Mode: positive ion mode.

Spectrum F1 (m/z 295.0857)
251.0960 100 C11H15N4OS+ (loss of CO2)
295.0857 68 C12H15N4O3S+ precursor
277.0753 41 C12H13N4O2S+ (loss of H2O)
220.0775 17
252.0983 14
246.0567 9
210.0714 8
278.0798 7
135.0673 6
217.0549 5
221.0839 4 C10H13N4S+ (loss of C2H2O3)
247.0668 4
187.0980 4
259.0648 3
251.0598 3
253.0957 3
218.0621 2
178.0469 2
ID: Ion C12H15N4O3S+, likely [M+H]+ of C12H14N4O3S; structure open. (p = 0.92). tR 152 s.

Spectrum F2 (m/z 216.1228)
216.1222 100 C10H18NO4+ precursor
170.1178 46 C9H16NO2+ (loss of CH2O2)
198.1117 18 C10H16NO3+ (loss of H2O)
152.1062 8 C9H14NO+ (loss of CH2O2 + H2O)
126.1266 6 C8H16N+ (loss of C2H2O4)
156.0657 6 C7H10NO3+ (loss of C3H8O)
154.1219 5 C9H16NO+ (loss of CH2O3)
171.1203 4
142.0496 3 C6H8NO3+ (loss of C4H10O)
84.0814 2 C5H10N+
110.0610 2
124.1145 2
114.0558 2
130.1225 2 C7H16NO+ (loss of C3H2O3)
128.1048 2
83.0855 2
180.1025 2
134.1001 1
ID: Ion C10H18NO4+, likely [M+H]+ of C10H17NO4; structure open. (p = 0.93). tR 155 s.

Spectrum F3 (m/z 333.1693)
287.1635 100 C18H23O3+ (loss of CH2O2)
269.1534 75 C18H21O2+ (loss of CH2O2 + H2O)
333.1695 66 C19H25O5+ precursor
121.0648 49 C8H9O+
288.1681 25
251.1441 23
297.1535 13
173.0967 9 C12H13O+
135.0804 9 C9H11O+
227.1450 9
270.1552 8
159.0804 8 C11H11O+
161.0936 8
225.1283 8 C16H17O+
171.0789 6
287.1172 5
147.0838 5
153.0904 5 C9H13O2+
ID: Ion C19H25O5+, likely [M+H]+ of C19H24O5; structure open. (p = 0.99). tR 222 s.

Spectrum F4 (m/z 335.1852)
335.1857 100 C19H27O5+ precursor
289.1805 53 C18H25O3+ (loss of CH2O2)
271.1661 16
193.1212 15 C12H17O2+
109.0650 9 C7H9O+
317.1785 9
123.0794 8 C8H11O+
290.1803 8
179.1067 6 C11H15O2+
229.1630 5
253.1566 5
273.1510 5
201.1271 5 C14H17O+
181.1202 4
194.1232 4
333.1750 4
201.1646 4 C15H21+
95.0849 3 C7H11+
ID: Ion C19H27O5+, likely [M+H]+ of C19H26O5; structure open. (p = 0.95). tR 228 s.

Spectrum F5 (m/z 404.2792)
386.2689 100 C24H36NO3+ (loss of H2O)
358.2735 33 C23H36NO2+ (loss of CH2O2)
404.2805 30 C24H38NO4+ precursor
340.2617 22 C23H34NO+ (loss of CH2O2 + H2O)
387.2726 18
281.2271 16 C21H29+
173.1337 15
359.2785 10
316.2678 10
327.2322 9 C22H31O2+ (loss of C2H7NO2)
299.2363 8 C21H31O+
368.2589 7 C24H34NO2+ (loss of 2 H2O)
312.2287 6
342.2774 6 C23H36NO+ (loss of CH2O3)
255.2113 4 C19H27+
187.1480 4 C14H19+
253.1951 4 C19H25+
282.2294 4
ID: Ion C24H38NO4+, likely [M+H]+ of C24H37NO4; structure open. (p = 0.70). tR 273 s.

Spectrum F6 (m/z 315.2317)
121.0647 100 C8H9O+
163.1478 56 C12H19+
297.2215 41 C21H29O+ (loss of H2O)
315.2318 32 C21H31O2+ precursor
95.0856 15 C7H11+
135.0813 14
137.1324 12 C10H17+
147.0798 10 C10H11O+
271.2034 10
149.1341 9
164.1488 8
173.0959 7 C12H13O+
81.0695 7 C6H9+
161.0962 5 C11H13O+
298.2263 5
121.1000 5 C9H13+
189.1645 5 C14H21+
107.0850 4 C8H11+
ID: Ion C21H31O2+, likely [M+H]+ of C21H30O2; structure open. Class: Steroids and steroid derivatives. (p = 0.99). tR 294 s.
Candidates for C21H30O2 [M+H]+, with the chance of each: 0.11 CC(O)C1CCC2C3CCC4=CC(=O)C=CC4(C)C3CCC12C (in silico); 0.06 CCC1(O)CCC2C3CCC4=CC(=O)C=CC4(C)C3CCC21C; 0.83 other

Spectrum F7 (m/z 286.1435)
286.1417 100 C17H20NO3+ precursor
201.0533 57 C12H9O3+ (loss of C5H11N)
135.0447 25 C8H7O2+
115.0547 17 C9H7+
143.0520 8
131.0490 7 C9H7O+
173.0596 7 C11H9O2+
171.0491 6
202.0569 6
84.0800 5 C5H10N+
176.1311 4
112.0772 4
248.2848 3
159.0458 3
175.0768 3
121.1025 3
136.1112 3 C9H14N+
113.0543 2
ID: Ion formula C17H20NO3+; adduct and structure open. Class: Benzodioxoles. (p = 1.00). tR 301 s.

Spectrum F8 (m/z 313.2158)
121.0646 100 C8H9O+
313.2160 65 C21H29O2+ precursor
295.2055 21 C21H27O+ (loss of H2O)
147.0796 12 C10H11O+
161.0959 10 C11H13O+
135.0807 8 C9H11O+
163.1486 8 C12H19+
179.1436 8 C12H19O+
135.1169 8 C10H15+
173.0960 8 C12H13O+
161.1320 7 C12H17+
187.1107 7 C13H15O+
122.0712 5
297.2177 5
296.2098 5
149.1321 4 C11H17+
269.1894 4
137.1317 3
ID: Ion C21H29O2+, likely [M+H]+ of C21H28O2; structure open. (p = 0.91). tR 314 s.
Candidates for C21H28O2 [M+H]+, with the chance of each: 0.48 Delta(1)-progesterone, CC(=O)C1CCC2C3CCC4=CC(=O)C=CC4(C)C3CCC12C; 0.05 CCCC12CCC3C(CCC4=CC(=O)C=CC43C)C1CCC2=O; 0.05 18-hydroxypregna-1,4,20-trien-3-one, C=CC1CCC2C3CCC4=CC(=O)C=CC4(C)C3CCC12CO; 0.42 other

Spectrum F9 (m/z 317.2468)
317.2474 100 C21H33O2+ precursor
121.0646 36 C8H9O+
163.1476 17 C12H19+
97.0656 16 C6H9O+
109.0650 14 C7H9O+
315.2292 11
297.2178 9
299.2366 9 C21H31O+ (loss of H2O)
122.0675 8
189.1630 8 C14H21+
147.0803 8 C10H11O+
109.1019 7 C8H13+
149.1319 6 C11H17+
95.0859 5 C7H11+
181.1581 5 C12H21O+
121.1024 4
177.1275 4 C12H17O+
300.2339 4
ID: Ion formula C21H33O2+; adduct and structure open. (p = 0.99). tR 315 s.
Candidates for C21H32O2 [M+H]+, with the chance of each: 0.08 CCC1(O)CCC2C3CCC4CC(=O)C=CC4(C)C3CCC21C; 0.06 20-hydroxypregn-4-en-3-one, CC(O)C1CCC2C3CCC4=CC(=O)CCC4(C)C3CCC12C; 0.05 Calusterone, CC1CC2=CC(=O)CCC2(C)C2CCC3(C)C(CCC3(C)O)C12; 0.81 other

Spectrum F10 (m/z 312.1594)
312.1582 100 C19H22NO3+ precursor
227.0708 60 C14H11O3+ (loss of C5H11N)
141.0702 38 C11H9+
169.0638 23 C12H9O+
199.0749 20 C13H11O2+
112.0772 18
91.0512 15
197.0605 15 C13H9O2+
162.0628 10
172.1500 10
149.0587 10 C9H9O2+
107.0487 9 C7H7O+
105.0662 8
83.0504 8
143.0888 8
127.1100 8
187.0721 8
132.0877 7
ID: Ion formula C19H22NO3+; adduct and structure open. Class: Benzodioxoles. (p = 1.00). tR 327 s.

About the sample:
Organism or sample type: Homo sapiens
Acquired on: maXis impact HD
Study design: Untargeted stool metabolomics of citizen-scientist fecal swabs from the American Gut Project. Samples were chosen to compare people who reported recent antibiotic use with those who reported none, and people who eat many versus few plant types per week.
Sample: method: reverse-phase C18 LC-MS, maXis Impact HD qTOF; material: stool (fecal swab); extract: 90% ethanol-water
Dataset: American Gut Phase 1 - Metabolomics
Tags: human, stool, fecal, metabolome
Repository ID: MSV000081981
